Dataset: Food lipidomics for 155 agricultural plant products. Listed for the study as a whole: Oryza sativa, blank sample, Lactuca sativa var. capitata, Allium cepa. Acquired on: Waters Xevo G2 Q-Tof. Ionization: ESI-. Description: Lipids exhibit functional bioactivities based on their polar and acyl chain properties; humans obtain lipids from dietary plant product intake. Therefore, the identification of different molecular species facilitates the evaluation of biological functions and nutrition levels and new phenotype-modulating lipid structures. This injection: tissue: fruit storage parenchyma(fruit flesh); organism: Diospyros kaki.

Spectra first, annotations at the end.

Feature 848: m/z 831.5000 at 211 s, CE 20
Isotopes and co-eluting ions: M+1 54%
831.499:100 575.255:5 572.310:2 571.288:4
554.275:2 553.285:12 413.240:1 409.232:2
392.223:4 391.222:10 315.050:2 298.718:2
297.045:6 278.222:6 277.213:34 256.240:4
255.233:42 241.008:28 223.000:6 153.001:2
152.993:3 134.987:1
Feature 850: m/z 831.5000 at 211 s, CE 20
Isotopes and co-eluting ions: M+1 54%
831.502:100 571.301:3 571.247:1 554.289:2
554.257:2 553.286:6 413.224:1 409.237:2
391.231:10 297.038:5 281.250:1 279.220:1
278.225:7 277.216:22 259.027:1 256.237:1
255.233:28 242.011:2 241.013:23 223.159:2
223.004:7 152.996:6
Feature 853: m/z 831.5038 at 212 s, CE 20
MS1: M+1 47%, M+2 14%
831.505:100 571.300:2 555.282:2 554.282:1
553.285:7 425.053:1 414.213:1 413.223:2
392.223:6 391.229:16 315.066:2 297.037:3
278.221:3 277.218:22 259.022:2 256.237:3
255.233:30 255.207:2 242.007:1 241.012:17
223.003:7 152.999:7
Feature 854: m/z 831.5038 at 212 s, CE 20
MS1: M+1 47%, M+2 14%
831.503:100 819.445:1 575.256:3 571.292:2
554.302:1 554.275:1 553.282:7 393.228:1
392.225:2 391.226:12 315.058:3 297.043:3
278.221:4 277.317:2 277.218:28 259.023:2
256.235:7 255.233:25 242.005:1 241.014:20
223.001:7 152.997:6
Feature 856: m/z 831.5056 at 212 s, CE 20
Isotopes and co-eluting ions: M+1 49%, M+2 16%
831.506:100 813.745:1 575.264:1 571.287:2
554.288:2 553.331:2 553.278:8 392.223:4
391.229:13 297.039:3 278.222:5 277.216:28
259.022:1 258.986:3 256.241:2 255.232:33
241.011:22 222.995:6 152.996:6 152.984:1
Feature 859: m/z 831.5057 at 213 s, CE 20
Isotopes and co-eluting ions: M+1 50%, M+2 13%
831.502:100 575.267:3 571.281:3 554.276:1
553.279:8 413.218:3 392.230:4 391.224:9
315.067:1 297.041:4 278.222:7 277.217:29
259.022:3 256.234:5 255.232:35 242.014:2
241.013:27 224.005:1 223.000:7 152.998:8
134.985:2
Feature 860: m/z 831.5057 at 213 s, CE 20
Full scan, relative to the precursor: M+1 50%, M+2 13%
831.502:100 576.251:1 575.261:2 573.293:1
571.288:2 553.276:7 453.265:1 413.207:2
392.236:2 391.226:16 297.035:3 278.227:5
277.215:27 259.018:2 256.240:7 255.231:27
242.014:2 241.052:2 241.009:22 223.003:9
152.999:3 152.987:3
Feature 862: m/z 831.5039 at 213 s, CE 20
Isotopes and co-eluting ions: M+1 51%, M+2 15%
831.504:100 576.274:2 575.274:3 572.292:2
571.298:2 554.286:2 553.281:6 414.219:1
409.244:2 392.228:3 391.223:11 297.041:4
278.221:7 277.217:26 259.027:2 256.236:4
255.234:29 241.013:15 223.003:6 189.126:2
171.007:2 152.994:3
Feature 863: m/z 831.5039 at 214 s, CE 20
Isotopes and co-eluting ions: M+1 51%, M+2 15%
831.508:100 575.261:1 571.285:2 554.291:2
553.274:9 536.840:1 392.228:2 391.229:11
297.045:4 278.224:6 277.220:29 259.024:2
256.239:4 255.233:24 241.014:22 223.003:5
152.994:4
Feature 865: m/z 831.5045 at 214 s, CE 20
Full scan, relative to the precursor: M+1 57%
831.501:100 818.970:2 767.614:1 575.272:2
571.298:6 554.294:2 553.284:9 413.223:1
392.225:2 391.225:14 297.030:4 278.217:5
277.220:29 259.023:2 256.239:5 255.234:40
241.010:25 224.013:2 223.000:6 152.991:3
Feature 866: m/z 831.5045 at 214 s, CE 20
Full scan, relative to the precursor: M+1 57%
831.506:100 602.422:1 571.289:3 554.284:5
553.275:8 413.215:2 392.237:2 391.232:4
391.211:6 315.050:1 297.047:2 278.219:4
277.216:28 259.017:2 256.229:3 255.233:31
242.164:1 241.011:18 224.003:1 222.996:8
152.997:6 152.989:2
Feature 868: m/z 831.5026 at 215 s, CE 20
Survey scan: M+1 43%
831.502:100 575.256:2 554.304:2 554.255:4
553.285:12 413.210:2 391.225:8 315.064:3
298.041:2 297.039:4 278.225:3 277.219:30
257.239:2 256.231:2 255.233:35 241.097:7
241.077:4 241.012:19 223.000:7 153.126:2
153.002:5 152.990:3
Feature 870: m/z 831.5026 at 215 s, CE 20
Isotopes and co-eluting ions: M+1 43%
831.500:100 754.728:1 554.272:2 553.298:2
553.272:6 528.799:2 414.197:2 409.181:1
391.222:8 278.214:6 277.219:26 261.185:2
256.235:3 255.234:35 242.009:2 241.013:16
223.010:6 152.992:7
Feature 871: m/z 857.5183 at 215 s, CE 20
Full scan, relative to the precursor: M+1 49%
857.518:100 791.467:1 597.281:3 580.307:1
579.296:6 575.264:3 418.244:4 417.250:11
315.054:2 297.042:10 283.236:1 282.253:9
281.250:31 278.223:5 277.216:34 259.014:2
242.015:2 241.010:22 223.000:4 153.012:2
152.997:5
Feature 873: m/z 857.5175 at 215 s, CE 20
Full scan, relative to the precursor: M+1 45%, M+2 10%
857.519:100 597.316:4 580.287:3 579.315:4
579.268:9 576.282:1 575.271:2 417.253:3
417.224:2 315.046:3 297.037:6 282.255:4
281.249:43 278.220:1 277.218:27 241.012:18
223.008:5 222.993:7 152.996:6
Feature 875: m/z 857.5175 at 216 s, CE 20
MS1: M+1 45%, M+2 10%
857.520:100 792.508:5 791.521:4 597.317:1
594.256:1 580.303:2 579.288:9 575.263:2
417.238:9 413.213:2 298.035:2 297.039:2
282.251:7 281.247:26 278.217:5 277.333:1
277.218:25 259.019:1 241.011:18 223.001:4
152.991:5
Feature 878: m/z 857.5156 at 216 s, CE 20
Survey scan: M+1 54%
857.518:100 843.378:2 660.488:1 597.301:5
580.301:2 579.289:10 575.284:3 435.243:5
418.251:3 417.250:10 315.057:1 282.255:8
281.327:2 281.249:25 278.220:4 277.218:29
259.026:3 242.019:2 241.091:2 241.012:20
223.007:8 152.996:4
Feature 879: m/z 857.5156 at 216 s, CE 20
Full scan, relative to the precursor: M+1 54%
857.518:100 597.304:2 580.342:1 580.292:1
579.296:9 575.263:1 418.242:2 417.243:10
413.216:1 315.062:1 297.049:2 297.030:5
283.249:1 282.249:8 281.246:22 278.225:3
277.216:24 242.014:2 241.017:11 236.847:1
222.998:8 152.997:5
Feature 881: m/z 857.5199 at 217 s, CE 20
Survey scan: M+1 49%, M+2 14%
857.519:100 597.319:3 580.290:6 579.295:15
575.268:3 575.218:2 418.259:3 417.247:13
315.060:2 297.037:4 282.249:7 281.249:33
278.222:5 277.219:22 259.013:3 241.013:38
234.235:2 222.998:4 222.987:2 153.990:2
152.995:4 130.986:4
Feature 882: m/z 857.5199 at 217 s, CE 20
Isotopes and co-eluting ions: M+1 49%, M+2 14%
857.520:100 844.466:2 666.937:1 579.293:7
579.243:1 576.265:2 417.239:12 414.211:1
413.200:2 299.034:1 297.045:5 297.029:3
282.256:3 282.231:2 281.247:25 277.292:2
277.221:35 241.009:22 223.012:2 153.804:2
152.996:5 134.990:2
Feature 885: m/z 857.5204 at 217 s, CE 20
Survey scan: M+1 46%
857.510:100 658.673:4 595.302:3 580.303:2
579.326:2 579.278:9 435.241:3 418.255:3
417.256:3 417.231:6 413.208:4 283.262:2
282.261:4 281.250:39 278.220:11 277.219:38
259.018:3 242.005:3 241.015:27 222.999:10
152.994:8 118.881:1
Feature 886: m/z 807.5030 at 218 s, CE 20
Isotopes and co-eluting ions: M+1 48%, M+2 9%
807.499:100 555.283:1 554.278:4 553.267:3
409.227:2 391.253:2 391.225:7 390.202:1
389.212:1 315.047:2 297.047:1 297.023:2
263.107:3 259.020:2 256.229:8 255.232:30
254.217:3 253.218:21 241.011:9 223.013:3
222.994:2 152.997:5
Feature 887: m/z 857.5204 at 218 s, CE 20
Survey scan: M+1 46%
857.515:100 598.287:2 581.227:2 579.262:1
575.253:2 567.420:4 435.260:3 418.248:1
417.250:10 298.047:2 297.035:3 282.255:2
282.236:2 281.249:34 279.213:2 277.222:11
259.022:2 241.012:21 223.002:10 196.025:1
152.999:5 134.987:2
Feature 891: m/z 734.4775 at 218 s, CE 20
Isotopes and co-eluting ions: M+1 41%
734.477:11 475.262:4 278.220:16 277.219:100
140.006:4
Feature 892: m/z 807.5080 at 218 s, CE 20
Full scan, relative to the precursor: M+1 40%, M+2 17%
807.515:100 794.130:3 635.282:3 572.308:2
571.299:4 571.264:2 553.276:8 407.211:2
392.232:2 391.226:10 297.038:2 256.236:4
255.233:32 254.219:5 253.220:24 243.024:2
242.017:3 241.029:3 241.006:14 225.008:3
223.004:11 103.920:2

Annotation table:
848 (831.5000): Fragments are those of a phosphatidylinositol. Mass fits PI 16:0_18:3, C43H77O13P, as [M-H]-. Chain lengths come from the fragments; sn-positions and double-bond positions are open.
Annotated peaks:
- 223.000 C6H8O7P-
- 255.233 C16H31O2-
- 571.288 C25H48O12P-
- 831.499 C43H76O13P- precursor
850 (831.5000): Lipid: PI 16:0_18:3 (C43H77O13P, [M-H]-).
Annotated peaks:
- 152.996 C3H6O5P-
- 255.233 C16H31O2-
- 277.216 C18H29O2-
- 281.250 C18H33O2-
- 571.247 C24H44O13P-
- 571.301 C29H48O9P-
- 831.502 C43H76O13P- precursor
853 (831.5038): Head-group and chain ions give phosphatidylinositol: PI 16:0_18:3, C43H77O13P, [M-H]-. Double-bond positions are not determined.
Annotated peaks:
- 255.233 C16H31O2-
- 277.218 C18H29O2-
- 571.300 C29H48O9P-
- 831.505 C43H76O13P- precursor
854 (831.5038): Lipid: PI 16:0_18:3 (C43H77O13P, [M-H]-). Double-bond positions are not determined.
Annotated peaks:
- 152.997 C3H6O5P-
- 223.001 C6H8O7P-
- 255.233 C16H31O2-
- 277.218 C18H29O2-
- 571.292 C25H48O12P-
- 575.256 C27H44O11P-
- 831.503 C43H76O13P- precursor
856 (831.5056): Head-group and chain ions give phosphatidylinositol: PI 16:0_18:3, C43H77O13P, [M-H]-.
Annotated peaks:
- 152.996 C3H6O5P-
- 255.232 C16H31O2-
- 277.216 C18H29O2-
- 553.278 C25H46O11P-
- 571.287 C25H48O12P-
- 831.506 C43H76O13P- precursor
859 (831.5057): Head-group and chain ions give phosphatidylinositol: PI 16:0_18:3, C43H77O13P, [M-H]-.
Annotated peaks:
- 134.985 C3H4O4P-
- 223.000 C6H8O7P-
- 255.232 C16H31O2-
- 277.217 C18H29O2-
- 297.041 C16H9O6-
- 315.067 C20H11O4-
- 413.218 C21H33O8-
- 553.279 C25H46O11P-
- 831.502 C43H76O13P- precursor
860 (831.5057): PI 16:0_18:3, C43H77O13P, [M-H]-; phosphatidylinositol by its class-specific fragments. Chain lengths come from the fragments; sn-positions and double-bond positions are open.
Annotated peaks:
- 241.009 C6H10O8P-
- 241.052 C14H9O4-
- 255.231 C16H31O2-
- 277.215 C18H29O2-
- 553.276 C25H46O11P-
- 571.288 C25H48O12P-
- 575.261 C27H44O11P-
- 831.502 C43H76O13P- precursor
862 (831.5039): Level 3: PI 16:0_18:3 | C43H77O13P | [M-H]-.
Annotated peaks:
- 189.126 C13H17O-
- 255.234 C16H31O2-
- 259.027 C13H7O6-
- 277.217 C18H29O2-
- 297.041 C16H9O6-
- 409.244 C19H37O9-
- 571.298 C29H48O9P-
- 831.504 C43H76O13P- precursor
863 (831.5039): Head-group and chain ions give phosphatidylinositol: PI 16:0_18:3, C43H77O13P, [M-H]-.
Annotated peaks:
- 152.994 C3H6O5P-
- 255.233 C16H31O2-
- 277.220 C18H29O2-
- 553.274 C25H46O11P-
- 571.285 C25H48O12P-
- 831.508 C43H76O13P- precursor
865 (831.5045): phosphatidylinositol; PI 16:0_18:3; C43H77O13P; [M-H]-. Chain lengths come from the fragments; sn-positions and double-bond positions are open.
Annotated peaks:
- 223.000 C6H8O7P-
- 241.010 C6H10O8P-
- 255.234 C16H31O2-
- 277.220 C18H29O2-
- 297.030 C16H10O4P-
- 571.298 C29H48O9P-
- 831.501 C43H76O13P- precursor
866 (831.5045): Fragments are those of a phosphatidylinositol. Mass fits PI 16:0_18:3, C43H77O13P, as [M-H]-. Double-bond positions are not determined.
Annotated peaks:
- 152.997 C3H6O5P-
- 255.233 C16H31O2-
- 277.216 C18H29O2-
- 553.275 C25H46O11P-
- 571.289 C25H48O12P-
- 831.506 C43H76O13P- precursor
868 (831.5026): [M-H]- of PI 16:0_18:3, C43H77O13P (rule-based lipid annotation).
Annotated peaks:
- 153.126 C10H17O-
- 223.000 C6H8O7P-
- 255.233 C16H31O2-
- 277.219 C18H29O2-
- 575.256 C27H44O11P-
- 831.502 C43H76O13P- precursor
870 (831.5026): Lipid: PI 16:0_18:3 (C43H77O13P, [M-H]-).
Annotated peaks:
- 223.010 C6H7O9-
- 255.234 C16H31O2-
- 261.185 C17H25O2-
- 277.219 C18H29O2-
- 553.272 C25H46O11P-
- 831.500 C43H76O13P- precursor
871 (857.5183): PI 18:1_18:3, C45H79O13P, [M-H]-; phosphatidylinositol by its class-specific fragments.
Annotated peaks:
- 152.997 C3H6O5P-
- 223.000 C6H8O7P-
- 241.010 C6H10O8P-
- 259.014 C13H8O4P-
- 277.216 C18H29O2-
- 281.250 C18H33O2-
- 297.042 C16H9O6-
- 417.250 C21H37O8-
- 597.281 C30H46O10P-
- 857.518 C45H78O13P- precursor
873 (857.5175): Lipid: PI 18:1_18:3 (C45H79O13P, [M-H]-).
Annotated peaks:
- 152.996 C3H6O5P-
- 223.008 C6H7O9-
- 277.218 C18H29O2-
- 281.249 C18H33O2-
- 597.316 C31H50O9P-
- 857.519 C45H78O13P- precursor
875 (857.5175): Level 3: PI 18:1_18:3 | C45H79O13P | [M-H]-.
Annotated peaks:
- 223.001 C6H8O7P-
- 277.218 C18H29O2-
- 281.247 C18H33O2-
- 579.288 C27H48O11P-
- 597.317 C31H50O9P-
- 857.520 C45H78O13P- precursor
878 (857.5156): Fragments are those of a phosphatidylinositol. Mass fits PI 18:1_18:3, C45H79O13P, as [M-H]-.
Annotated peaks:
- 152.996 C3H6O5P-
- 223.007 C6H7O9-
- 241.091 C8H17O8-
- 259.026 C13H7O6-
- 277.218 C18H29O2-
- 281.249 C18H33O2-
- 417.250 C21H37O8-
- 575.284 C24H48O13P-
- 579.289 C27H48O11P-
- 597.301 C27H50O12P-
- 857.518 C45H78O13P- precursor
879 (857.5156): Likely formula C45H79O13P ([M-H]-, ion C45H78O13P-).
Annotated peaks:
- 152.997 C3H6O5P-
- 277.216 C18H29O2-
- 281.246 C18H33O2-
- 297.030 C16H10O4P-
- 413.216 C21H33O8-
- 575.263 C27H44O11P-
- 597.304 C27H50O12P-
- 857.518 C45H78O13P- precursor
881 (857.5199): Fragments are those of a phosphatidylinositol. Mass fits PI 18:1_18:3, C45H79O13P, as [M-H]-.
Annotated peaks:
- 152.995 C3H6O5P-
- 259.013 C13H8O4P-
- 277.219 C18H29O2-
- 281.249 C18H33O2-
- 597.319 C31H50O9P-
- 857.519 C45H78O13P- precursor
882 (857.5199): Level 3: PI 18:1_18:3 | C45H79O13P | [M-H]-.
Annotated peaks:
- 152.996 C3H6O5P-
- 241.009 C6H10O8P-
- 277.292 C20H37-
- 281.247 C18H33O2-
- 297.029 C16H10O4P-
- 579.293 C27H48O11P-
- 857.520 C45H78O13P- precursor
885 (857.5204): Lipid: PI 18:1_18:3 (C45H79O13P, [M-H]-). Double-bond positions are not determined.
Annotated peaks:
- 152.994 C3H6O5P-
- 222.999 C6H8O7P-
- 277.219 C18H29O2-
- 281.250 C18H33O2-
- 283.262 C18H35O2-
- 579.326 C28H52O10P-
- 595.302 C31H48O9P-
- 857.510 C45H78O13P- precursor
886 (807.5030): phosphatidylinositol; PI 16:0_16:1; C41H77O13P; [M-H]-.
Annotated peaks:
- 152.997 C3H6O5P-
- 253.218 C16H29O2-
- 255.232 C16H31O2-
- 807.499 C41H76O13P- precursor
887 (857.5204): Likely formula C45H79O13P ([M-H]-, ion C45H78O13P-).
Annotated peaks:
- 279.213 C21H27-
- 281.249 C18H33O2-
- 417.250 C21H37O8-
- 435.260 C21H39O9-
- 579.262 C26H44O12P-
- 857.515 C45H78O13P- precursor
891 (734.4775): Likely formula C41H70NO8P ([M-H]-, ion C41H69NO8P-). (p = 0.96).
Annotated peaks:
- 277.219 C18H29O2-
- 734.477 C41H69NO8P- precursor
892 (807.5080): Unknown.
